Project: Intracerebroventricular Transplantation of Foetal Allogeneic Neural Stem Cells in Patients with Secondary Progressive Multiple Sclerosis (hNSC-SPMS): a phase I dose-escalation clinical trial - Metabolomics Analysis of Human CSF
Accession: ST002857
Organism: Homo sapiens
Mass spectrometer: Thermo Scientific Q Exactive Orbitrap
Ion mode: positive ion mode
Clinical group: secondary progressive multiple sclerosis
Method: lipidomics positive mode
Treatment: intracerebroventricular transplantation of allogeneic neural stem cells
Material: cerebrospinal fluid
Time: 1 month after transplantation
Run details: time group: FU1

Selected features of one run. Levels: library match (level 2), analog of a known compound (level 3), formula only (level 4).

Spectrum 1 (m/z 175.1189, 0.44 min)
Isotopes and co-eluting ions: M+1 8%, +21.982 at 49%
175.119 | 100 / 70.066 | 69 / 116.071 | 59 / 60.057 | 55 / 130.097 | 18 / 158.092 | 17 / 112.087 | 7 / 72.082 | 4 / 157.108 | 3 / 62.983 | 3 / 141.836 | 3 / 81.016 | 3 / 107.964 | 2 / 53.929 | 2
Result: Peaks explained: 130.097 C5H12N3O+, 116.071 C5H10NO2+, 70.066 C4H8N+. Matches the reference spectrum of Arginine. Formula C6H14N4O2, ion [M+H]+, structure NC(CCCNC(=N)N)C(=O)O.

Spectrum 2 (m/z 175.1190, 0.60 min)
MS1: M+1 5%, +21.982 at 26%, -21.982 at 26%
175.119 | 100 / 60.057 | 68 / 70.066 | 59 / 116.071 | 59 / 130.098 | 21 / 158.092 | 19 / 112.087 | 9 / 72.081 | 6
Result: Level 2: Arginine | C6H14N4O2 | [M+H]+ | N=C(N)NCCCC(N)C(=O)O

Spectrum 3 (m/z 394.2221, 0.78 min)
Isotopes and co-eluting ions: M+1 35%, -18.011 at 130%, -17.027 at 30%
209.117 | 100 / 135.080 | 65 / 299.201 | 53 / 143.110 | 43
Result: Best structure, with high confidence: Bisphenol A bis(2,3-dihydroxypropyl) ether, CC(C)(c1ccc(OCC(O)CO)cc1)c1ccc(OCC(O)CO)cc1 (C21H28O6, [M+NH4]+). Confidence 0.90.
Structure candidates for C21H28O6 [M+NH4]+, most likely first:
  Bisphenol A bis(2,3-dihydroxypropyl) ether, CC(C)(c1ccc(OCC(O)CO)cc1)c1ccc(OCC(O)CO)cc1 (90%)
  not listed (10%)

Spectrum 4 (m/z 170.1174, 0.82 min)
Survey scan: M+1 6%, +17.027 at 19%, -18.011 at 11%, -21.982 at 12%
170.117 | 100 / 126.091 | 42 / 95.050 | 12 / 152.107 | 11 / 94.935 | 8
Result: Ion formula C9H16NO2+; adduct and structure open. Confidence 0.99.

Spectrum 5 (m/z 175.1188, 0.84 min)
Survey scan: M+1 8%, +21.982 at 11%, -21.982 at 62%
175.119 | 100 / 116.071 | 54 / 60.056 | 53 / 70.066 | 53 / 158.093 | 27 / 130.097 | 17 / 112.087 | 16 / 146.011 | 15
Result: [M+H]+, C6H14N4O2, N=C(N)NCCCC(N)C(=O)O, Arginine [level 2]

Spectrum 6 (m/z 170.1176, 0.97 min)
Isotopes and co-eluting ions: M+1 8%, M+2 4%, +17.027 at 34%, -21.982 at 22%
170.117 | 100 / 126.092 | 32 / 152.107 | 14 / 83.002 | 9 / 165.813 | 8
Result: Ion formula C9H16NO2+; adduct and structure open. Confidence 0.98.

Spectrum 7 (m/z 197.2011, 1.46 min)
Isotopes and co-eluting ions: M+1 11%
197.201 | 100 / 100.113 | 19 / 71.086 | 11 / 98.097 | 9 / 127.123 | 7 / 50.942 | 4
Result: Ion formula C12H25N2+; adduct and structure open. Confidence 0.99.

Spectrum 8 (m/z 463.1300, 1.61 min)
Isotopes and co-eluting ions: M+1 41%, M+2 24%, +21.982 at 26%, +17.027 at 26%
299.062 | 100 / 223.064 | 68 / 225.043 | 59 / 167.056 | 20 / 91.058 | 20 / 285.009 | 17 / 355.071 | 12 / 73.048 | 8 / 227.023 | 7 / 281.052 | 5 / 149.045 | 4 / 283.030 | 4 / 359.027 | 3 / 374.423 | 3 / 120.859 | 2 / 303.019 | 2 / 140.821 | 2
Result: Ion formula C23H22F3N2O3S+; adduct and structure open. Confidence 0.92.

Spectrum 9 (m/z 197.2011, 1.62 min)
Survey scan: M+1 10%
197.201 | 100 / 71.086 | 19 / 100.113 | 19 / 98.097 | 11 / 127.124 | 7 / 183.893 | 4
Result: Ion formula C12H25N2+; adduct and structure open. Confidence 0.99.

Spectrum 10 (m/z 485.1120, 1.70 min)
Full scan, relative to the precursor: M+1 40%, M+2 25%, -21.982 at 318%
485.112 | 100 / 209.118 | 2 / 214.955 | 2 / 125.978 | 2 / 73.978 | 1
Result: Ion formula C23H21F3N2NaO3S+; adduct and structure open. Another ion of the same compound would help confirm this. Confidence 0.90.

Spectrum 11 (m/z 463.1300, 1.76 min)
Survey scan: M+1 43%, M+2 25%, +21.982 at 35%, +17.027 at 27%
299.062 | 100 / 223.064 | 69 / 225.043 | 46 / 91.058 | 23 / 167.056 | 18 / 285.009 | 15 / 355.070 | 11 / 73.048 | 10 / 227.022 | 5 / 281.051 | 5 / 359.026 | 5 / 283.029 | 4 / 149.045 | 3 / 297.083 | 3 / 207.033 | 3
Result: Peaks explained: 355.070 C19H10F3N2O2+, 91.058 C4H11S+. Tentative composition C23H22F3N2O3S+. Confidence 0.90.

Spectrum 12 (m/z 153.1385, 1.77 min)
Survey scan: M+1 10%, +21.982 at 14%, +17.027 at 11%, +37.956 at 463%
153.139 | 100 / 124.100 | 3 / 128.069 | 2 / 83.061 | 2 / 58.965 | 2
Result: Ion formula C9H17N2+; adduct and structure open. Confidence 0.96.

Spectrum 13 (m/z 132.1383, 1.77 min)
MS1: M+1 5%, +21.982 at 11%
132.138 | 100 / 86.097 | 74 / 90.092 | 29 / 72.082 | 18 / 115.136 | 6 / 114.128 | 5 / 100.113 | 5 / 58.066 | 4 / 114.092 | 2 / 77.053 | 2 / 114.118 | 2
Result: Ion formula C7H18NO+; adduct and structure open. Confidence 1.00.

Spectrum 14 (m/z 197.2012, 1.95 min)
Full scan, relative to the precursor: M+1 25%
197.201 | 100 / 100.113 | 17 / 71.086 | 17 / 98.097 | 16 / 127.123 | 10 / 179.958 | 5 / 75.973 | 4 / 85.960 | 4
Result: Ion formula C12H25N2+; adduct and structure open. Confidence 0.99.

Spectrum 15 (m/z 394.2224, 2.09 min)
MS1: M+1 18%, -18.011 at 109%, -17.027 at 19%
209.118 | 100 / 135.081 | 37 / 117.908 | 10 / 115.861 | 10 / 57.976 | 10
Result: Assigned ions: 209.118 C12H17O3+, 135.081 C9H11O+. Best structure, with high confidence: Bisphenol A bis(2,3-dihydroxypropyl) ether, CC(C)(c1ccc(OCC(O)CO)cc1)c1ccc(OCC(O)CO)cc1 (C21H28O6, [M+NH4]+). Confidence 0.90.
Structure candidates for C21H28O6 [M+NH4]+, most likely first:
  Bisphenol A bis(2,3-dihydroxypropyl) ether, CC(C)(c1ccc(OCC(O)CO)cc1)c1ccc(OCC(O)CO)cc1 (90%)
  not listed (10%)

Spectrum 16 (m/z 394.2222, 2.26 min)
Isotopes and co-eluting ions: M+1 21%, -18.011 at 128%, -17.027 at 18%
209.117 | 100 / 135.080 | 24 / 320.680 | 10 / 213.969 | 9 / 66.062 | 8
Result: Best structure, with high confidence: Bisphenol A bis(2,3-dihydroxypropyl) ether, CC(C)(c1ccc(OCC(O)CO)cc1)c1ccc(OCC(O)CO)cc1 (C21H28O6, [M+NH4]+). Class: Benzene and substituted derivatives. Confidence 0.90.
Structure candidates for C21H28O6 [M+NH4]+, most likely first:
  Bisphenol A bis(2,3-dihydroxypropyl) ether, CC(C)(c1ccc(OCC(O)CO)cc1)c1ccc(OCC(O)CO)cc1 (90%)
  not listed (10%)

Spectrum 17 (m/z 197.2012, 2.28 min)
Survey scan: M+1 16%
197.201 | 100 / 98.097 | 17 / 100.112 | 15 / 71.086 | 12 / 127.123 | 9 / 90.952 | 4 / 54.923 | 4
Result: Ion formula C12H25N2+; adduct and structure open. Confidence 0.99.

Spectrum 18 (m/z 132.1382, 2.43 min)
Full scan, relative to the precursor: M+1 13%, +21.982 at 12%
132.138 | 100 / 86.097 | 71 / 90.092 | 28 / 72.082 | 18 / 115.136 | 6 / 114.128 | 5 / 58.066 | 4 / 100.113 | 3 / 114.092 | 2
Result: Ion formula C7H18NO+; adduct and structure open. Confidence 1.00.

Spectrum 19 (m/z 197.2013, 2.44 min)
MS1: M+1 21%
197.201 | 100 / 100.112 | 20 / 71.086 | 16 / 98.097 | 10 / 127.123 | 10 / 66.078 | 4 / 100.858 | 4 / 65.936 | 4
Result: Ion formula C12H25N2+; adduct and structure open. Confidence 0.99.

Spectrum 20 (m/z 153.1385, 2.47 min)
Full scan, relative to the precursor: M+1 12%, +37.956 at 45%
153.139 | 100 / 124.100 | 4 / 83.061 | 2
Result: Ion formula C9H17N2+; adduct and structure open. Confidence 1.00.

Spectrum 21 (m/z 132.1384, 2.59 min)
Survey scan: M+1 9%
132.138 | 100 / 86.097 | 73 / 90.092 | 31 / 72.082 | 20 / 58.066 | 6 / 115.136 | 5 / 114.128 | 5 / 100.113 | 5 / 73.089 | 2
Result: Peaks explained: 90.092 C4H12NO+, 86.097 C5H12N+, 72.082 C4H10N+, 58.066 C3H8N+. Ion formula C7H18NO+; adduct and structure open. Confidence 1.00.

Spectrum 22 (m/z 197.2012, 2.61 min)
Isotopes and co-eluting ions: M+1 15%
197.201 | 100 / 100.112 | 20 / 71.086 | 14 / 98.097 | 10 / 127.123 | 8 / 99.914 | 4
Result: Ion formula C12H25N2+; adduct and structure open. Confidence 0.99.

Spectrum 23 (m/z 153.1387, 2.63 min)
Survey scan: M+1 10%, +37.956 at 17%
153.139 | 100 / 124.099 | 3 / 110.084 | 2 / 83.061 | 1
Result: Ion formula C9H17N2+; adduct and structure open. Confidence 1.00.

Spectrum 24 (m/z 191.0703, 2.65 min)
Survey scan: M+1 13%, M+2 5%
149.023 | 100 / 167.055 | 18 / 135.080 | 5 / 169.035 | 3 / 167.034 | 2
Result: Ion formula C11H11O3+; adduct and structure open. Confidence 0.99.
Structure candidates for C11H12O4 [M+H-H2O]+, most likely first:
  2-propoxycarbonylbenzoic acid, CCCOC(=O)c1ccccc1C(=O)O (40%)
  not listed (60%)

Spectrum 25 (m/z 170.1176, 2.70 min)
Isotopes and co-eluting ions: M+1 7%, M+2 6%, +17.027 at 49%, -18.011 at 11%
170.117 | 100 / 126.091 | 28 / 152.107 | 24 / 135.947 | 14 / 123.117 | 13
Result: Peaks explained: 152.107 C9H14NO+, 126.091 C7H12NO+. Ion formula C9H16NO2+; adduct and structure open. Confidence 0.92.

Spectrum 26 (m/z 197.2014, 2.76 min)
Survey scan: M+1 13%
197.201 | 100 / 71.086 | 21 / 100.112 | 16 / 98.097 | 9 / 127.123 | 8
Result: Peaks explained: 127.123 C7H15N2+, 100.112 C6H14N+, 98.097 C6H12N+, 71.086 C5H11+. Ion formula C12H25N2+; adduct and structure open. Confidence 0.99.

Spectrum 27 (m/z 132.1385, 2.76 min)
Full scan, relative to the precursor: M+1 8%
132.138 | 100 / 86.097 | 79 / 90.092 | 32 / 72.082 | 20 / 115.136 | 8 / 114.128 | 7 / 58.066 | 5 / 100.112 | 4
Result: Ion formula C7H18NO+; adduct and structure open. Confidence 1.00.

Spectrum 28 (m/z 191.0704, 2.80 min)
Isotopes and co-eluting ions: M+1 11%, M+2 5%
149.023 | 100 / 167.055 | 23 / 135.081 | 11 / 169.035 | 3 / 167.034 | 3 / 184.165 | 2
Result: Peaks explained: 149.023 C8H5O3+, 135.081 C9H11O+. Ion formula C11H11O3+; adduct and structure open. Confidence 0.99.
Structure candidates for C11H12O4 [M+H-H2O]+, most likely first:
  2-propoxycarbonylbenzoic acid, CCCOC(=O)c1ccccc1C(=O)O (40%)
  not listed (60%)

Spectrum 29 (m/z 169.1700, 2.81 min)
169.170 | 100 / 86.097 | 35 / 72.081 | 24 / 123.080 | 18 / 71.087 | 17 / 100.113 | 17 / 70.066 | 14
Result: Ion formula C10H21N2+; adduct and structure open. Confidence 0.99.
